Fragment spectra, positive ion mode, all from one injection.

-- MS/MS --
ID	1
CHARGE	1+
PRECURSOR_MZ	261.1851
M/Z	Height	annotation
79.055	15	C6H7+
81.070	15	C6H9+
91.054	28	C7H7+
93.070	19	C7H9+
95.086	15	C7H11+
105.070	36	C8H9+
107.086	15	C8H11+
119.086	34	C9H11+
131.086	16	C10H11+
133.101	26	C10H13+
145.101	17	C11H13+
147.117	14	C11H15+
159.117	13	C12H15+
261.185	100	C17H25O2+ (precursor)
Assignment: Ion formula C17H25O2+; adduct and structure open. (p = 0.99). RT = 12.4 min

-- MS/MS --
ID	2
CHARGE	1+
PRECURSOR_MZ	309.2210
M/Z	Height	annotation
81.070	46	C6H9+
91.054	33	C7H7+
93.070	61	C7H9+
95.049	48	C6H7O+
95.086	40	C7H11+
97.065	34	C6H9O+
105.070	60	C8H9+
107.086	43	C8H11+
119.086	55	C9H11+
121.101	100
133.101	49	C10H13+
145.101	47	C11H13+
159.117	34	C12H15+
309.220	73	C22H29O+ (precursor)
Assignment: Ion formula C22H29O+; adduct and structure open. (p = 0.97). RT = 12.4 min.
Possible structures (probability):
CC(C=CC=C(C)C=CC1C(C)=CC(O)CC1(C)C)=CC=CC=O as [M+H-H2O]+: 19%
CC(C=CC=C(C)C=CC=CC1=C(C)C=CCC1(C)C)=CC=O as [M+H]+: 11%
2,6,11,15-tetramethyloctadeca-2,4,6,8,10,12,14,16-octaenal, CC=CC(C)=CC=CC(C)=CC=CC=C(C)C=CC=C(C)C=O as [M+H]+: 4%
not listed: 66%

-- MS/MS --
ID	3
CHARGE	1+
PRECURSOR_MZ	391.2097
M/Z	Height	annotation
81.070	2
93.070	3	C7H9+
95.086	3	C7H11+
105.070	3	C8H9+
107.086	2
119.086	3	C9H11+
121.101	2
133.101	2
149.024	7	C8H5O3+
291.157	56	C15H24NaO4+
293.172	4	C15H26NaO4+
391.209	100	C20H32NaO6+ (precursor)
Assignment: C20H32NaO6+; most likely C20H32O6 as [M+Na]+. No structure assigned. (p = 0.97). RT = 12.5 min

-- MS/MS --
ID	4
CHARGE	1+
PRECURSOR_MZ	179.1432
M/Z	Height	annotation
79.055	69	C6H7+
81.034	19	C5H5O+
81.070	100	C6H9+
83.049	34	C5H7O+
91.054	59	C7H7+
93.070	54	C7H9+
95.086	95	C7H11+
97.065	40	C6H9O+
105.070	36	C8H9+
109.101	17	C8H13+
119.086	47	C9H11+
133.101	38	C10H13+
161.133	33	C12H17+
179.143	97	C12H19O+ (precursor)
Assignment: Level 3: related to the [M+H]+ ion of Perillaldehyde, C=C(C)C1CC=C(C=O)CC1, with +C2H4 (+28.0313 Da). 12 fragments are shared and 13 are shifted. So [M+H]+ of C12H18O. Treat the relationship as a lead only. RT = 12.5 min

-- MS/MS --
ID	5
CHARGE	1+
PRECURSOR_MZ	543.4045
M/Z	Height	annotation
79.055	41	C6H7+
81.070	100	C6H9+
91.054	45	C7H7+
93.070	44	C7H9+
95.086	41	C7H11+
105.070	59	C8H9+
107.086	42	C8H11+
119.086	58	C9H11+
131.086	34	C10H11+
147.117	79	C11H15+
165.128	47	C11H17O+
451.321	38
497.363	50	C32H49O4+
543.408	65	C34H55O5+ (precursor)
Assignment: Ion formula C34H55O5+; adduct and structure open. (p = 0.98). RT = 12.5 min

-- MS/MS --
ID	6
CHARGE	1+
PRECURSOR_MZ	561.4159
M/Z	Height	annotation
79.055	48	C6H7+
81.070	100	C6H9+
91.054	50	C7H7+
93.070	62	C7H9+
95.086	70	C7H11+
105.070	62	C8H9+
107.086	52	C8H11+
119.086	64	C9H11+
131.086	46	C10H11+
133.101	51	C10H13+
145.101	52	C11H13+
147.117	55	C11H15+
497.362	46	C32H49O4+
543.405	41	C34H55O5+
Assignment: Tentative composition C34H57O6+. (p = 0.81). RT = 12.5 min

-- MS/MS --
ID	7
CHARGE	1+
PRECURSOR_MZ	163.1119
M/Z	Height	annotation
79.055	34	C6H7+
81.034	8	C5H5O+
81.070	14	C6H9+
91.054	18	C7H7+
93.070	32	C7H9+
95.049	11	C6H7O+
107.086	21	C8H11+
117.070	12	C9H9+
119.086	21	C9H11+
121.065	7	C8H9O+
121.101	16
135.117	26	C10H15+
145.101	29	C11H13+
163.112	100	C11H15O+ (precursor)
Assignment: Level 3: related to the [M+H-H2O]+ ion of 3-(2-methylpropyl)-3a,4,5,6-tetrahydro-2-benzofuran-1(3h)-one, CC(C)CC1OC(=O)C2=CCCCC21, with -CH2 (-14.0157 Da). (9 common, 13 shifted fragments) Ion formula C11H15O+. The link is tentative. RT = 12.5 min

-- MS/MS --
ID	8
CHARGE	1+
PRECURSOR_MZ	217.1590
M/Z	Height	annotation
81.070	17	C6H9+
91.054	91	C7H7+
93.070	16	C7H9+
95.086	23	C7H11+
105.070	41	C8H9+
117.070	71	C9H9+
119.086	40	C9H11+
129.070	25	C10H9+
131.086	66	C10H11+
133.101	37	C10H13+
143.086	29	C11H11+
157.102	26	C12H13+
199.148	43	C15H19+
217.159	100	C15H21O+ (precursor)
Assignment: Ion formula C15H21O+; adduct and structure open. (p = 1.00). RT = 12.5 min

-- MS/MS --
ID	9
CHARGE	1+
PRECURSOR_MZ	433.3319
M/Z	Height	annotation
79.054	55	C6H7+
81.070	80	C6H9+
83.086	100
91.054	60	C7H7+
93.070	74	C7H9+
95.086	71	C7H11+
105.070	71	C8H9+
107.086	66	C8H11+
111.081	48
119.086	83	C9H11+
121.101	45
131.086	45	C10H11+
133.101	80	C10H13+
233.154	73
Assignment: Level 3: related to the [M+H]+ ion of [12-hydroxy-6-(hydroxymethyl)-10-methyl-2-(4-methylpent-3-enyl)dodeca-2,6,10-trienyl] acetate, CC(=O)OCC(=CCCC(=CCCC(C)=CCO)CO)CCC=C(C)C, with +C5H8 (+68.0626 Da). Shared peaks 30, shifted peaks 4. Formula C27H44O4, [M+H]+. Treat the relationship as a lead only. RT = 12.6 min

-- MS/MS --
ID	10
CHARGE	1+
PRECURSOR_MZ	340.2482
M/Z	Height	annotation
79.055	40	C6H7+
81.070	84	C6H9+
83.049	62	C5H7O+
91.054	45	C7H7+
93.070	51	C7H9+
95.086	40	C7H11+
105.070	49	C8H9+
107.086	53	C8H11+
109.101	57	C8H13+
133.101	100	C10H13+
151.112	87	C10H15O+
276.204	54
294.204	92
322.238	46	C19H32NO3+
Assignment: Ion formula C19H34NO4+; adduct and structure open. (p = 0.91). RT = 12.7 min

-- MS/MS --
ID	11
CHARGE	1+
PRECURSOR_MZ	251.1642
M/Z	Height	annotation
79.054	4	C6H7+
81.034	5	C5H5O+
81.070	8	C6H9+
95.049	29	C6H7O+
95.086	5	C7H11+
107.049	8	C7H7O+
119.086	4	C9H11+
123.081	4	C8H11O+
145.101	6	C11H13+
147.081	4	C10H11O+
163.112	9	C11H15O+
205.123	5	C13H17O2+
223.133	24	C13H19O3+
251.164	100	C15H23O3+ (precursor)
Assignment: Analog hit: FA 18:3;O2 | [M+H-H2O]+ | delta -42.0470 | -C3H6. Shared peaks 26, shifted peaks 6. Ion formula C15H23O3+. The scaffold is a hypothesis. RT = 12.7 min

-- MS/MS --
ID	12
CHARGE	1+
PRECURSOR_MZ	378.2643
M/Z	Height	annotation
79.054	15	C6H7+
81.070	22	C6H9+
93.070	17	C7H9+
97.101	25	C7H13+
107.086	16	C8H11+
125.096	23	C8H13O+
138.128	22	C9H16N+
251.164	21	C15H23O3+
273.185	17	C18H25O2+
290.211	14	C18H28NO2+
318.243	15	C20H32NO2+
319.227	42	C20H31O3+
336.254	15	C20H34NO3+
378.264	100	C22H36NO4+ (precursor)
Assignment: Ion formula C22H36NO4+; adduct and structure open. (p = 0.98). RT = 12.7 min

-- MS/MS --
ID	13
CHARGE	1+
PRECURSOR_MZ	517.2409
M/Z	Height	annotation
79.055	3
81.070	6	C6H9+
91.054	3
93.070	4
95.086	4
197.006	6	C6H6NaO6+
343.225	100	C20H32NaO3+
361.236	8	C20H34NaO4+
473.253	7	C25H38NaO7+
517.242	92	C26H38NaO9+ (precursor)
Assignment: C26H38NaO9+; most likely C26H38O9 as [M+Na]+. No structure assigned. (p = 0.94). RT = 12.8 min

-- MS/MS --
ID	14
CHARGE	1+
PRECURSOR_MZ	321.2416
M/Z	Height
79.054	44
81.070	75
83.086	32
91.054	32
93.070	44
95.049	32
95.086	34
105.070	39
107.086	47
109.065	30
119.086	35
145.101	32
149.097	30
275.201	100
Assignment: Unassigned. RT = 12.8 min

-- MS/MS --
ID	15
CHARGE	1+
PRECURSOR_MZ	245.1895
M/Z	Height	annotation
81.070	12	C6H9+
91.054	14	C7H7+
93.070	10	C7H9+
95.086	11	C7H11+
105.070	20	C8H9+
119.086	25	C9H11+
121.101	10
131.086	10	C10H11+
133.101	27	C10H13+
145.101	13	C11H13+
147.117	11	C11H15+
159.117	14	C12H15+
227.180	17	C17H23+
245.190	100	C17H25O+ (precursor)
Assignment: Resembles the [M+H-H2O]+ spectrum of FA 18:4+1O (CCC=CCC1C(=O)C=CC1CCCCCCCC(=O)O, m/z 275.2006); the precursor differs by -CH2O. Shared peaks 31, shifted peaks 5. That gives C17H25O+. The link is tentative. RT = 12.8 min

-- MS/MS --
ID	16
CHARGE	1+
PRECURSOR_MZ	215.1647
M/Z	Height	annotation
71.050	35	C4H7O+
79.055	7	C6H7+
81.070	16	C6H9+
85.065	7	C5H9O+
91.054	32	C7H7+
93.070	27	C7H9+
95.086	75	C7H11+
107.086	4	C8H11+
109.101	100	C8H13+
119.086	49	C9H11+
131.086	4	C10H11+
137.096	60	C9H13O+
155.107	5	C9H15O2+
173.118	17	C9H17O3+
Assignment: C12H23O3+; most likely C12H22O3 as [M+H]+. No structure assigned. (p = 0.96). RT = 12.8 min.
Possible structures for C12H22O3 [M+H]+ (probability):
propyl 9-oxononanoate, CCCOC(=O)CCCCCCCC=O: 9%
propyl 8-oxononanoate, CCCOC(=O)CCCCCCC(C)=O: 5%
not listed: 86%

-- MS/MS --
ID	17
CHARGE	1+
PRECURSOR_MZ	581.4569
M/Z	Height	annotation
81.070	32	C6H9+
93.070	18	C7H9+
95.086	29	C7H11+
105.070	19	C8H9+
119.086	20	C9H11+
131.086	21	C10H11+
133.101	19	C10H13+
143.086	18	C11H11+
145.101	22	C11H13+
157.101	21	C12H13+
159.117	17	C12H15+
171.117	21	C13H15+
549.430	21	C37H57O3+
581.457	100	C38H61O4+ (precursor)
Assignment: Ion formula C38H61O4+; adduct and structure open. (p = 0.93). RT = 12.9 min

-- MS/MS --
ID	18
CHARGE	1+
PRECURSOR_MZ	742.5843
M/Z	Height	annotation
79.054	6	C6H7+
81.070	7	C6H9+
91.054	5	C7H7+
93.070	7	C7H9+
94.065	9	C6H8N+
95.086	7	C7H11+
107.086	5	C8H11+
119.086	5	C9H11+
121.101	5
250.253	8	C17H32N+
262.253	100	C18H32N+
280.263	7	C18H34NO+
544.509	21	C36H66NO2+
562.520	11	C36H68NO3+
Assignment: C42H80NO9+; most likely C42H79NO9 as [M+H]+. No structure assigned. Likely class: Sphingolipids. (p = 0.99). RT = 13.0 min

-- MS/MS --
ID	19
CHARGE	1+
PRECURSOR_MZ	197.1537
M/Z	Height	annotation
71.050	9	C4H7O+
79.055	15	C6H7+
81.070	76	C6H9+
83.049	40	C5H7O+
91.054	30	C7H7+
93.070	23	C7H9+
95.049	11	C6H7O+
105.070	47	C8H9+
107.086	47	C8H11+
109.065	15	C7H9O+
109.101	100	C8H13+
123.117	33	C9H15+
133.101	90	C10H13+
151.112	50	C10H15O+
Assignment: Ion formula C12H21O2+; adduct and structure open. (p = 1.00). RT = 13.0 min

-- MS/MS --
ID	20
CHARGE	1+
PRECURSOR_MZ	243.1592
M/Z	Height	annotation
79.055	11	C6H7+
81.070	30	C6H9+
83.049	12	C5H7O+
91.054	29	C7H7+
93.070	18	C7H9+
95.086	9	C7H11+
105.070	31	C8H9+
107.086	30	C8H11+
109.101	50	C8H13+
123.117	17	C9H15+
133.101	100	C10H13+
151.112	75	C10H15O+
179.107	15	C11H15O2+
197.154	18	C12H21O2+
Assignment: C13H23O4+; most likely C13H22O4 as [M+H]+. No structure assigned. (p = 0.96). RT = 13.0 min

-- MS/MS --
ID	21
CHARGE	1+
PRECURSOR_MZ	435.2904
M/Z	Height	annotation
93.070	11	C7H9+
105.070	10	C8H9+
107.086	6	C8H11+
109.065	100	C7H9O+
119.086	10	C9H11+
121.101	7
123.080	7	C8H11O+
131.086	6	C10H11+
145.101	8	C11H13+
151.076	10	C9H11O2+
157.102	8	C12H13+
165.091	7	C10H13O2+
183.117	7	C14H15+
221.153	7	C14H21O2+
Assignment: Ion formula C29H39O3+; adduct and structure open. (p = 0.98). RT = 13.0 min

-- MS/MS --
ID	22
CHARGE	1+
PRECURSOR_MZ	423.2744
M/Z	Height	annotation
79.055	59	C6H7+
81.070	100	C6H9+
91.054	47	C7H7+
93.070	84	C7H9+
95.086	84	C7H11+
105.070	58	C8H9+
107.086	61	C8H11+
109.101	51	C8H13+
119.086	58	C9H11+
121.101	58
131.086	44	C10H11+
133.101	47	C10H13+
145.101	44	C11H13+
147.117	46	C11H15+
Assignment: Ion formula C24H39O6+; adduct and structure open. (p = 0.99). RT = 13.0 min

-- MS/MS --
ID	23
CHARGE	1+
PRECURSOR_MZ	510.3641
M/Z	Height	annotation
71.086	55	C5H11+
81.070	41	C6H9+
83.086	34	C6H11+
85.029	38	C4H5O2+
85.101	38	C6H13+
95.086	68	C7H11+
97.029	26	C5H5O2+
109.101	42	C8H13+
123.117	21	C9H15+
127.039	38	C6H7O3+
145.050	24	C6H9O4+
239.237	88	C16H31O+
383.280	63	C22H39O5+
401.290	100	C22H41O6+
Assignment: C25H52NO9+; most likely C25H48O9 as [M+NH4]+. No structure assigned. (p = 0.92). RT = 13.1 min.
Possible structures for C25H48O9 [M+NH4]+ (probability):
CCCCCCCCCCCCCCCC(=O)OCC1OC(OCC(O)CO)C(O)C(O)C1O: 14%
CCCCCCCCCCCCCCCC(=O)OCC1OC(OC(CO)CO)C(O)C(O)C1O (in silico): 3%
not listed: 83%

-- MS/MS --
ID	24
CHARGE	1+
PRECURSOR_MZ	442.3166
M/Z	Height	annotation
71.086	8	C5H11+
81.070	7	C6H9+
84.045	100	C4H6NO+
85.029	16	C4H5O2+
85.101	4	C6H13+
95.086	10	C7H11+
103.039	16	C4H7O3+
109.101	5	C8H13+
126.055	41	C6H8NO2+
168.066	4	C8H10NO3+
186.076	23	C8H12NO4+
204.087	20	C8H14NO5+
239.237	6	C16H31O+
442.317	16	C24H44NO6+ (precursor)
Assignment: Ion formula C24H44NO6+; adduct and structure open. (p = 1.00). RT = 13.1 min.
Possible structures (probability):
CCCCCCCCCCCCCCCC(=O)N(C(C)=O)C1C(O)OC(CO)C(O)C1O as [M+H-H2O]+ (in silico): 10%
CCCCCCCCCCCCCCCC(=O)OCC(O)COC(=O)C1CCC(=O)N1 as [M+H]+: 3%
not listed: 87%

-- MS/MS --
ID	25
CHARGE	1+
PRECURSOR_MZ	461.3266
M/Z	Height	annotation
79.055	53	C6H7+
81.070	75	C6H9+
91.054	68	C7H7+
93.070	67	C7H9+
95.086	56	C7H11+
105.070	61	C8H9+
117.070	54	C9H9+
129.070	67	C10H9+
131.086	100	C10H11+
143.086	62	C11H11+
155.086	58	C12H11+
351.233	84
369.243	48
415.285	54	C26H39O4+
Assignment: Tentative composition C28H45O5+. (p = 0.77). RT = 13.1 min

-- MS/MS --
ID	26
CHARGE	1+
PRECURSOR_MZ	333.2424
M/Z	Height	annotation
79.055	7	C6H7+
81.070	10	C6H9+
91.054	7	C7H7+
93.070	7	C7H9+
95.086	6	C7H11+
105.070	8	C8H9+
107.086	8	C8H11+
117.070	6	C9H9+
119.086	10	C9H11+
131.086	8	C10H11+
145.101	7	C11H13+
273.185	10	C18H25O2+
291.195	57	C18H27O3+
333.243	100	C21H33O3+ (precursor)
Assignment: Ion formula C21H33O3+; adduct and structure open. (p = 1.00). RT = 13.1 min

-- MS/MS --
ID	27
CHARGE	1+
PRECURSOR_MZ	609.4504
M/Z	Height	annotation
81.070	98	C6H9+
93.070	63	C7H9+
95.086	100	C7H11+
105.070	55	C8H9+
119.086	67	C9H11+
131.086	62	C10H11+
133.101	59	C10H13+
143.086	55	C11H11+
145.101	76	C11H13+
157.101	67	C12H13+
159.117	61	C12H15+
171.117	68	C13H15+
185.133	56	C14H17+
563.447	60	C38H59O3+
Assignment: Ion formula C39H61O5+; adduct and structure open. (p = 0.95). RT = 13.2 min

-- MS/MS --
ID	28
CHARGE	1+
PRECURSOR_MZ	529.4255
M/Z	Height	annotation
81.070	26	C6H9+
93.070	17	C7H9+
95.086	27	C7H11+
105.070	22	C8H9+
109.101	15	C8H13+
119.086	26	C9H11+
131.086	20	C10H11+
133.101	23	C10H13+
145.101	20	C11H13+
159.117	19	C12H15+
173.133	16	C13H17+
437.342	26
483.384	26	C32H51O3+
529.426	100	C34H57O4+ (precursor)
Assignment: Ion formula C34H57O4+; adduct and structure open. (p = 0.92). RT = 13.2 min

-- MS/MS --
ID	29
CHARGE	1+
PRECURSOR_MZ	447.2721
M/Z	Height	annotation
81.070	2	C6H9+
93.070	2	C7H9+
95.086	2	C7H11+
145.102	1	C11H13+
181.050	2	C9H9O4+
195.065	4	C10H11O4+
209.081	2	C11H13O4+
223.097	2	C12H15O4+
237.112	2	C13H17O4+
251.128	1	C14H19O4+
289.141	4	C15H22NaO4+
349.162	4	C17H26NaO6+
387.251	32	C22H36NaO4+
447.273	100	C24H40NaO6+ (precursor)
Assignment: C24H40NaO6+; most likely C24H40O6 as [M+Na]+. No structure assigned. (p = 0.99). RT = 13.2 min

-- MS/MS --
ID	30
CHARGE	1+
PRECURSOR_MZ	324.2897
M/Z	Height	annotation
79.054	38	C6H7+
81.070	100	C6H9+
83.086	25	C6H11+
93.070	42	C7H9+
95.086	78	C7H11+
97.102	26	C7H13+
107.086	41	C8H11+
109.101	39	C8H13+
119.085	23	C9H11+
137.060	76	C8H9O2+
138.063	63
278.183	39
296.195	52
324.291	85	C20H38NO2+ (precursor)
Assignment: C20H38NO2+; most likely C20H37NO2 as [M+H]+. No structure assigned. (p = 0.74). RT = 13.4 min

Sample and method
Source given for the study: Solanum lycopersicum
MS platform: Q Exactive
Method: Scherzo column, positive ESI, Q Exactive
Extract: methanol-water (1:1)
Dataset: Tomato Endophyte Positive Mode
